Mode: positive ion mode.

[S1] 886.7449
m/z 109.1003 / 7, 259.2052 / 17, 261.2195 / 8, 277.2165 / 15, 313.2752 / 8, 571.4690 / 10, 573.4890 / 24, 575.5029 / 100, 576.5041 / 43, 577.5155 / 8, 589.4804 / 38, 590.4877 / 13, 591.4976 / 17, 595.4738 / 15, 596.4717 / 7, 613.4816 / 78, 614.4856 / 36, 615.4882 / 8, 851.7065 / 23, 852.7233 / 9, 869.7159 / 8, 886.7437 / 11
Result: Likely formula C55H96O7 ([M+NH4]+, ion C55H100NO7+). Likely class: Glycerolipids. Estimated probability 0.99. RT = 7.1 min Energy setting: 20.
Peaks: 109.1003 C8H13+ | 259.2052 C18H27O+ | 277.2165 C18H29O2+ | 313.2752 C19H37O3+ | 571.4690 C37H63O4+ | 573.4890 C37H65O4+ | 575.5029 C37H67O4+ | 589.4804 C37H65O5+ | 590.4877 C37H66O5+• | 591.4976 C37H67O5+ | 613.4816 C39H65O5+ | 886.7437 C55H100NO7+ (precursor)

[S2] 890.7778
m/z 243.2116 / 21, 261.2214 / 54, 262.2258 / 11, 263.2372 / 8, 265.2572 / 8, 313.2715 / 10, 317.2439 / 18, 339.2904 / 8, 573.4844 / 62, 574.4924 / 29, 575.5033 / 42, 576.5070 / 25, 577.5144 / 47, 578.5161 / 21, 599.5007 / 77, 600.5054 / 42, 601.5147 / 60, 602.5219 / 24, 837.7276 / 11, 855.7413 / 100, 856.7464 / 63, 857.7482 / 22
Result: Composition C55H104NO7+; not identified further. Likely class: Glycerolipids. Estimated probability 0.98. RT = 7.2 min Energy setting: 20.
Peaks: 243.2116 C18H27+ | 261.2214 C18H29O+ | 263.2372 C18H31O+ | 339.2904 C21H39O3+ | 573.4844 C37H65O4+ | 574.4924 C37H66O4+• | 575.5033 C37H67O4+ | 855.7413 C55H99O6+ | 856.7464 C55H100O6+•

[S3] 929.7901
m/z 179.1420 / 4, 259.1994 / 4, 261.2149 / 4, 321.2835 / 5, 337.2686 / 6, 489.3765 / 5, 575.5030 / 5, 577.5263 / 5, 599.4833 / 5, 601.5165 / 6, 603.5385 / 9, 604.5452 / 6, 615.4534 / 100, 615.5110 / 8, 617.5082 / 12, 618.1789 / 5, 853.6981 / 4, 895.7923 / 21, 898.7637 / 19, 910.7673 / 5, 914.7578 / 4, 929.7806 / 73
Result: No confident match or formula. RT = 7.4 min Energy setting: 20.

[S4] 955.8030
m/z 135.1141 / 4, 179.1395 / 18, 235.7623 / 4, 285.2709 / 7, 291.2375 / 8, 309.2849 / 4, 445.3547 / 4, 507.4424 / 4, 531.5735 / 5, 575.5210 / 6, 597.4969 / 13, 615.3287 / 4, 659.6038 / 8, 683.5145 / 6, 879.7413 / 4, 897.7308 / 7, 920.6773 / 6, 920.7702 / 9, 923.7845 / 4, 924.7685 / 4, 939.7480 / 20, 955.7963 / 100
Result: No annotation. RT = 7.5 min Energy setting: 20.

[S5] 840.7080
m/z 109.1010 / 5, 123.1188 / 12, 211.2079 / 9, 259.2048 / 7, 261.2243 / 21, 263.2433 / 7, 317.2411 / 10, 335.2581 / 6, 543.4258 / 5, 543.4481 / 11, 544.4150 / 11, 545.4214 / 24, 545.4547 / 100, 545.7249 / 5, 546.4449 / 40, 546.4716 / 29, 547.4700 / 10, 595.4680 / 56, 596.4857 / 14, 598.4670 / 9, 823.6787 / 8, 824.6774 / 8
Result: Composition C53H94NO6+; not identified further. Estimated probability 0.96. RT = 7.5 min Energy setting: 20.
Peaks: 109.1010 C8H13+ | 259.2048 C18H27O+ | 335.2581 C21H35O3+ | 544.4150 C34H56O5+• | 545.4214 C34H57O5+ | 545.4547 C35H61O4+ | 546.4716 C31H64NO6+ | 547.4700 C35H63O4+ | 596.4857 C35H66NO6+ | 823.6787 C53H91O6+ | 824.6774 C52H90NO6+

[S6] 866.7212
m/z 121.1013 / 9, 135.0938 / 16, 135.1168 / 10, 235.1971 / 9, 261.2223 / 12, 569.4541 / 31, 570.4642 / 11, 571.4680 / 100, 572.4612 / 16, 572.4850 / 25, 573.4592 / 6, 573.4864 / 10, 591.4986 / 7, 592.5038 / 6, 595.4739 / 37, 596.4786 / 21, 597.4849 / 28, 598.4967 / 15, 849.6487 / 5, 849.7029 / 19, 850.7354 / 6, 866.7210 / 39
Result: triacylglycerol; TG 52:7; C55H92O6; [M+NH4]+. RT = 7.6 min Energy setting: 20.
Peaks: 121.1013 C9H13+ | 135.1168 C10H15+ | 261.2223 C18H29O+ | 569.4541 C37H61O4+ | 570.4642 C37H62O4+• | 591.4986 C37H67O5+ | 595.4739 C39H63O4+ | 596.4786 C39H64O4+• | 597.4849 C39H65O4+ | 598.4967 C39H66O4+• | 866.7210 C55H96NO6+ (precursor)

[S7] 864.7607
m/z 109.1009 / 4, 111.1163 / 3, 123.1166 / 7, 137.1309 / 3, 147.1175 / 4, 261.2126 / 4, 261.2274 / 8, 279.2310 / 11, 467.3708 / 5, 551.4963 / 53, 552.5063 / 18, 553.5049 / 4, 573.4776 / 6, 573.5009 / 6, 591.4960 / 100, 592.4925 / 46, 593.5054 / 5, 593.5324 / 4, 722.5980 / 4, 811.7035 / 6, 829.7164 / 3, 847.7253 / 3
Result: Composition C53H102NO7+; not identified further. Estimated probability 0.93. RT = 7.7 min Energy setting: 20.
Peaks: 123.1166 C9H15+ | 279.2310 C18H31O2+ | 467.3708 C28H51O5+ | 591.4960 C37H67O5+ | 592.4925 C36H66NO5+

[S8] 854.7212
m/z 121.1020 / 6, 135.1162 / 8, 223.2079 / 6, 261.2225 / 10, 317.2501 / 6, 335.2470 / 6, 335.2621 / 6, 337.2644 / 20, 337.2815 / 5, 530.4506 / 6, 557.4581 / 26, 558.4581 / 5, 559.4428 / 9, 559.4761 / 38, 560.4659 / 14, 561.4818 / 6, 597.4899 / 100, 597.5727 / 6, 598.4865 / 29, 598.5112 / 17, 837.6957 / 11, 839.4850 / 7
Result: Composition C54H96NO6+; not identified further. Estimated probability 0.95. RT = 7.8 min Energy setting: 20.
Peaks: 121.1020 C9H13+ | 135.1162 C10H15+ | 261.2225 C18H29O+ | 557.4581 C36H61O4+ | 560.4659 C35H62NO4+ | 597.4899 C39H65O4+ | 598.4865 C38H64NO4+ | 837.6957 C54H93O6+

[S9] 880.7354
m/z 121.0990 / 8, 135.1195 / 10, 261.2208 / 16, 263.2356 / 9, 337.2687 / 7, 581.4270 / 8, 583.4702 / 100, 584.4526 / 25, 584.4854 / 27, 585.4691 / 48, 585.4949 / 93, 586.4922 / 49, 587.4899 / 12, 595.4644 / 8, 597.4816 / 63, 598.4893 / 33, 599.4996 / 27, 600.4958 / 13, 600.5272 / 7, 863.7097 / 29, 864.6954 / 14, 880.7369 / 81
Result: Composition C56H98NO6+; not identified further. Likely class: Glycerolipids. Estimated probability 0.98. RT = 7.8 min Energy setting: 20.
Peaks: 261.2208 C18H29O+ | 263.2356 C18H31O+ | 583.4702 C38H63O4+ | 584.4854 C34H66NO6+ | 586.4922 C38H66O4+• | 587.4899 C37H65NO4+• | 600.4958 C38H66NO4+ | 863.7097 C56H95O6+ | 880.7369 C56H98NO6+ (precursor)

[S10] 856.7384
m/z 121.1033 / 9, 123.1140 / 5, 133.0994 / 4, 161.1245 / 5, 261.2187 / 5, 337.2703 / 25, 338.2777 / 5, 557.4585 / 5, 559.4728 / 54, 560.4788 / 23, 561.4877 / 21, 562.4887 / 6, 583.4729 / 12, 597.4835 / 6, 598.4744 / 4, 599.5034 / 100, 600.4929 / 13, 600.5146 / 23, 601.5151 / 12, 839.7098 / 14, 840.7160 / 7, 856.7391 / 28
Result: triacylglycerol; TG 51:5; C54H94O6; [M+NH4]+. RT = 8.0 min Energy setting: 20.
Peaks: 557.4585 C36H61O4+ | 559.4728 C36H63O4+ | 561.4877 C36H65O4+ | 583.4729 C38H63O4+ | 599.5034 C39H67O4+ | 600.5146 C39H68O4+• | 839.7098 C54H95O6+ | 856.7391 C54H98NO6+ (precursor)

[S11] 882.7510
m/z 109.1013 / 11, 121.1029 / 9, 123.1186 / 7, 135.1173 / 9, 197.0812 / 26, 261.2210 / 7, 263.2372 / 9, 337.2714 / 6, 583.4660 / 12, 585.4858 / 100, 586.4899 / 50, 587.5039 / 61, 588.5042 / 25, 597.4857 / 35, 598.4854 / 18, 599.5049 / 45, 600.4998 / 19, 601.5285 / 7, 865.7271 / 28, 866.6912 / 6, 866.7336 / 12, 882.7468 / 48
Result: Level 3: TG 53:6 | C56H96O6 | [M+NH4]+. RT = 8.1 min Energy setting: 20.
Peaks: 109.1013 C8H13+ | 135.1173 C10H15+ | 197.0812 C10H13O4+ | 261.2210 C18H29O+ | 263.2372 C18H31O+ | 585.4858 C38H65O4+ | 587.5039 C38H67O4+ | 597.4857 C39H65O4+ | 598.4854 C38H64NO4+ | 599.5049 C39H67O4+ | 600.4998 C38H66NO4+ | 865.7271 C56H97O6+ | 866.7336 C56H98O6+• | 882.7468 C56H100NO6+ (precursor)

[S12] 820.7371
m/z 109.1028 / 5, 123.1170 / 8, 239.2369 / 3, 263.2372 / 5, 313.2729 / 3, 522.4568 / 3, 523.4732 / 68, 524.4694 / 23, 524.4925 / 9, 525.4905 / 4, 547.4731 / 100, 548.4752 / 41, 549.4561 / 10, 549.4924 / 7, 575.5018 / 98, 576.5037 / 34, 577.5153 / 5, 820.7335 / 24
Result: Composition C51H98NO6+; not identified further. Likely class: Glycerolipids. Estimated probability 1.00. RT = 8.3 min Energy setting: 20.
Peaks: 123.1170 C9H15+ | 263.2372 C18H31O+ | 523.4732 C33H63O4+ | 524.4694 C32H62NO4+ | 547.4731 C35H63O4+ | 575.5018 C37H67O4+ | 820.7335 C51H98NO6+ (precursor)

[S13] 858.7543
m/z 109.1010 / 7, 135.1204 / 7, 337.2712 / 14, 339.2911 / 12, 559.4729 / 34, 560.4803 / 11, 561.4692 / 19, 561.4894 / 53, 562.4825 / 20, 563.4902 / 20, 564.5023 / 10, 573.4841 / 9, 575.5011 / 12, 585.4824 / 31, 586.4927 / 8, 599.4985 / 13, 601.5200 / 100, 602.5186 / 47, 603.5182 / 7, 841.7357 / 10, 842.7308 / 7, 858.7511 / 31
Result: Lipid: TG 51:4 (C54H96O6, [M+NH4]+). RT = 8.3 min Energy setting: 20.
Peaks: 109.1010 C8H13+ | 339.2911 C21H39O3+ | 559.4729 C36H63O4+ | 560.4803 C36H64O4+• | 561.4894 C36H65O4+ | 562.4825 C35H64NO4+ | 563.4902 C35H65NO4+• | 575.5011 C37H67O4+ | 601.5200 C39H69O4+ | 858.7511 C54H100NO6+ (precursor)

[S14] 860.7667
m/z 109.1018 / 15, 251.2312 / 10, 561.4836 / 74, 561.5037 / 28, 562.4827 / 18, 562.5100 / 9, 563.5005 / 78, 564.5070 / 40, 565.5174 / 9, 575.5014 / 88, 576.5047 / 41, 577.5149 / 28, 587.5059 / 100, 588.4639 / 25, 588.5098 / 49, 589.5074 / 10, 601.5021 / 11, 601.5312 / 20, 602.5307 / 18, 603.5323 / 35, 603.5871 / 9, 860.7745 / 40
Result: Composition C54H102NO6+; not identified further. Likely class: Glycerolipids. Estimated probability 1.00. RT = 8.6 min Energy setting: 20.
Peaks: 109.1018 C8H13+ | 562.4827 C35H64NO4+ | 563.5005 C36H67O4+ | 565.5174 C36H69O4+ | 575.5014 C37H67O4+ | 587.5059 C38H67O4+ | 603.5323 C39H71O4+ | 860.7745 C54H102NO6+ (precursor)

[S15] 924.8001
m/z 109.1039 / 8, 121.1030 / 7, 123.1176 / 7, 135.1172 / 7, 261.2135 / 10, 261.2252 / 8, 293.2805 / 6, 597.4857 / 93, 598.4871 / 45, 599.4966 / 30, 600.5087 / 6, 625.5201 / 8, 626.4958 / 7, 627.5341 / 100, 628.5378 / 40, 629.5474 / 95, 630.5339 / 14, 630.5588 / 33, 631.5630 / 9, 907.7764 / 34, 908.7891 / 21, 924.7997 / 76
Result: Level 3: TG 56:6 | C59H102O6 | [M+NH4]+. RT = 8.7 min Energy setting: 20.
Peaks: 123.1176 C9H15+ | 135.1172 C10H15+ | 597.4857 C39H65O4+ | 625.5201 C41H69O4+ | 627.5341 C41H71O4+ | 629.5474 C41H73O4+ | 630.5588 C41H74O4+• | 907.7764 C59H103O6+ | 924.7997 C59H106NO6+ (precursor)

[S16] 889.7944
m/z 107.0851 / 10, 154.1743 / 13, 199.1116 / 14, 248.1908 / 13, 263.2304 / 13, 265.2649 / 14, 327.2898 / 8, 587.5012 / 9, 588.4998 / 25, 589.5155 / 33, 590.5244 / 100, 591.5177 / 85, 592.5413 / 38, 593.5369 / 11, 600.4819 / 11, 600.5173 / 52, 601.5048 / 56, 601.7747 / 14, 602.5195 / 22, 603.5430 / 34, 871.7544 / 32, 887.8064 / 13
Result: Composition C55H105N2O6+; not identified further. Another ion of the same compound would help confirm this. Estimated probability 0.94. RT = 8.8 min Energy setting: 20.
Peaks: 107.0851 C8H11+ | 199.1116 C14H15O+ | 265.2649 C17H33N2+ | 327.2898 C20H39O3+ | 588.4998 C37H66NO4+ | 589.5155 C33H69N2O6+ | 600.5173 C35H70NO6+ | 601.5048 C38H67NO4+•

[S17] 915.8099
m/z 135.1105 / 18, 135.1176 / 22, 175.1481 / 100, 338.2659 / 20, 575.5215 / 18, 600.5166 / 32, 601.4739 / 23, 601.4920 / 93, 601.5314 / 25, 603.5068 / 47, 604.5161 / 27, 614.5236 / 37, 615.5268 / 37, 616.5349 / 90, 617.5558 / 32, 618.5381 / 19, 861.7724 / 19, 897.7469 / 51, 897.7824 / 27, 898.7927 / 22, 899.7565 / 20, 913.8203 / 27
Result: Composition C57H107N2O6+; not identified further. Another ion of the same compound would help confirm this. Estimated probability 0.96. RT = 8.8 min Energy setting: 20.
Peaks: 135.1176 C10H15+ | 175.1481 C13H19+ | 575.5215 C34H71O6+ | 600.5166 C35H70NO6+ | 601.4920 C37H65N2O4+ | 601.5314 C38H69N2O3+ | 603.5068 C37H67N2O4+ | 604.5161 C37H68N2O4+• | 897.7824 C57H103NO6+•

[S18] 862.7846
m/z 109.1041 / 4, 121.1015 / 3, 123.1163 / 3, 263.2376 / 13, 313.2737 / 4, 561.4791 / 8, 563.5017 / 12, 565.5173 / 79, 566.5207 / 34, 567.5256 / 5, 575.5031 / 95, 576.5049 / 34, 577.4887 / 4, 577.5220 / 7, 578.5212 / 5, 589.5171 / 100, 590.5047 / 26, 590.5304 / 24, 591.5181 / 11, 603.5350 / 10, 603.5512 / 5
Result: Lipid: TG 51:2 (C54H100O6, [M+NH4]+). RT = 9.0 min Energy setting: 20.
Peaks: 263.2376 C18H31O+ | 563.5017 C36H67O4+ | 565.5173 C36H69O4+ | 575.5031 C37H67O4+ | 577.5220 C37H69O4+ | 589.5171 C38H69O4+ | 590.5304 C38H70O4+• | 603.5350 C39H71O4+

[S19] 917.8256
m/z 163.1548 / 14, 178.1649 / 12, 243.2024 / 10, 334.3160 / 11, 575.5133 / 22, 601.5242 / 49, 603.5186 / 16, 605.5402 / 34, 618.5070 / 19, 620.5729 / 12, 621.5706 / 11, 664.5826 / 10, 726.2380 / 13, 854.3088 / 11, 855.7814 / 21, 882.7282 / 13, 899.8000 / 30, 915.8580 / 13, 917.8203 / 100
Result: Composition C57H109N2O6+; not identified further. Another ion of the same compound would help confirm this. Estimated probability 0.95. RT = 9.3 min Energy setting: 20.
Peaks: 575.5133 C36H67N2O3+ | 603.5186 C38H69NO4+• | 605.5402 C38H71NO4+• | 618.5070 C38H68NO5+ | 855.7814 C56H103O5+ | 917.8203 C57H109N2O6+ (precursor)

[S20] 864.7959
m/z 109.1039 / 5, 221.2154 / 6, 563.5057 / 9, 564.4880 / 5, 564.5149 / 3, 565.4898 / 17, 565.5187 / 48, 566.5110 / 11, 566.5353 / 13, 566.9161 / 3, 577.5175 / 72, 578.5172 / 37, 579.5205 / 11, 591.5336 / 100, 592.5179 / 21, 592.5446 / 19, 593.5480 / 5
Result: Composition C54H106NO6+; not identified further. Estimated probability 0.99. RT = 9.4 min Energy setting: 20.
Peaks: 563.5057 C36H67O4+ | 565.5187 C36H69O4+ | 566.5110 C35H68NO4+ | 577.5175 C37H69O4+ | 578.5172 C36H68NO4+ | 591.5336 C38H71O4+

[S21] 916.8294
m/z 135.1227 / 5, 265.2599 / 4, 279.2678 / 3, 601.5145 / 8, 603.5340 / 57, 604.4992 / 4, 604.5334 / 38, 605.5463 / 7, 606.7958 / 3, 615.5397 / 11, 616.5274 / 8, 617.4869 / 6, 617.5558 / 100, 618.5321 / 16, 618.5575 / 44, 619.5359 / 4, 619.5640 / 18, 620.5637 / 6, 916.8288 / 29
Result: Composition C58H110NO6+; not identified further. Likely class: Glycerolipids. Estimated probability 0.99. RT = 9.5 min Energy setting: 20.
Peaks: 603.5340 C39H71O4+ | 604.5334 C38H70NO4+ | 616.5274 C39H70NO4+ | 619.5640 C40H75O4+ | 620.5637 C39H74NO4+ | 916.8288 C58H110NO6+ (precursor)

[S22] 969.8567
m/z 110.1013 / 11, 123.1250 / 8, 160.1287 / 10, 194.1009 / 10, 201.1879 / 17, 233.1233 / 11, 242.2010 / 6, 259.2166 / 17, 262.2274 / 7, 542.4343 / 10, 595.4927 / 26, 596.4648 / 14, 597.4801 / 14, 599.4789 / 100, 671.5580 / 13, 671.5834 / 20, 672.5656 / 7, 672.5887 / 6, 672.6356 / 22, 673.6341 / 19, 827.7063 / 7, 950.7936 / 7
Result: Composition C61H113N2O6+; not identified further. Another ion of the same compound would help confirm this. Estimated probability 0.94. RT = 9.5 min Energy setting: 20.
Peaks: 259.2166 C17H27N2+ | 595.4927 C36H67O6+ | 599.4789 C37H63N2O4+ | 671.5580 C43H75O5+ | 671.5834 C43H77NO4+• | 673.6341 C41H85O6+

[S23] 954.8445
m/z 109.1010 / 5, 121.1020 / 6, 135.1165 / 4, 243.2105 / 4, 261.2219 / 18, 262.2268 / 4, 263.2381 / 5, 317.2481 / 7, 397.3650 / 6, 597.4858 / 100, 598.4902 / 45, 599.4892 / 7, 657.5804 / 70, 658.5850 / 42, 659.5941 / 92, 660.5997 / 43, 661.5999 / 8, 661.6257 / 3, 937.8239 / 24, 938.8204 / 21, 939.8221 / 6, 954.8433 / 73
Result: Composition C61H112NO6+; not identified further. Likely class: Glycerolipids. Estimated probability 1.00. RT = 9.6 min Energy setting: 20.
Peaks: 109.1010 C8H13+ | 121.1020 C9H13+ | 261.2219 C18H29O+ | 263.2381 C18H31O+ | 317.2481 C21H33O2+ | 597.4858 C39H65O4+ | 657.5804 C43H77O4+ | 659.5941 C43H79O4+ | 937.8239 C61H109O6+ | 938.8204 C60H108NO6+ | 954.8433 C61H112NO6+ (precursor)

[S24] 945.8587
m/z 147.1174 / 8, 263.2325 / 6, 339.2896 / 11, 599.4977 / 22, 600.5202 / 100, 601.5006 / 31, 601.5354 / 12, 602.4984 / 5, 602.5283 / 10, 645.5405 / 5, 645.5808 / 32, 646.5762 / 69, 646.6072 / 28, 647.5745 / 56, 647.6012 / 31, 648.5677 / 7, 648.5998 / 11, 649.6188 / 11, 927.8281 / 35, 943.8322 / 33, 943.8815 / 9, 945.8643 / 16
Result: Composition C59H113N2O6+; not identified further. Another ion of the same compound would help confirm this. Estimated probability 0.98. RT = 9.7 min Energy setting: 20.
Peaks: 147.1174 C11H15+ | 263.2325 C13H31N2O3+ | 339.2896 C21H39O3+ | 599.4977 C34H67N2O6+ | 600.5202 C35H70NO6+ | 646.5762 C41H76NO4+ | 647.5745 C40H75N2O4+ | 647.6012 C42H79O4+ | 927.8281 C59H109NO6+• | 945.8643 C59H113N2O6+ (precursor)

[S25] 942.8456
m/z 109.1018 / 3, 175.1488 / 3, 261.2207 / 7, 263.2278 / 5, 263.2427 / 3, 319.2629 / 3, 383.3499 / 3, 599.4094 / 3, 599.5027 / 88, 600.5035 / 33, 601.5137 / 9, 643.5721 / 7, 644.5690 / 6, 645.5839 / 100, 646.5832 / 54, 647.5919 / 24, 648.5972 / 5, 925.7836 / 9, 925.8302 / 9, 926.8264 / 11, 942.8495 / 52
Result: Lipid: TG 57:4 (C60H108O6, [M+NH4]+). RT = 9.7 min Energy setting: 20.
Peaks: 261.2207 C18H29O+ | 599.5027 C39H67O4+ | 645.5839 C42H77O4+ | 926.8264 C60H110O6+• | 942.8495 C60H112NO6+ (precursor)

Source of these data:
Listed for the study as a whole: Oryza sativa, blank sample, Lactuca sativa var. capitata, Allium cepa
Instrument: Waters Xevo G2 Q-Tof
Sample metadata: biomaterial provider: NARO Genebank; bio material: MAFF:JP27603; tissue: seed
Data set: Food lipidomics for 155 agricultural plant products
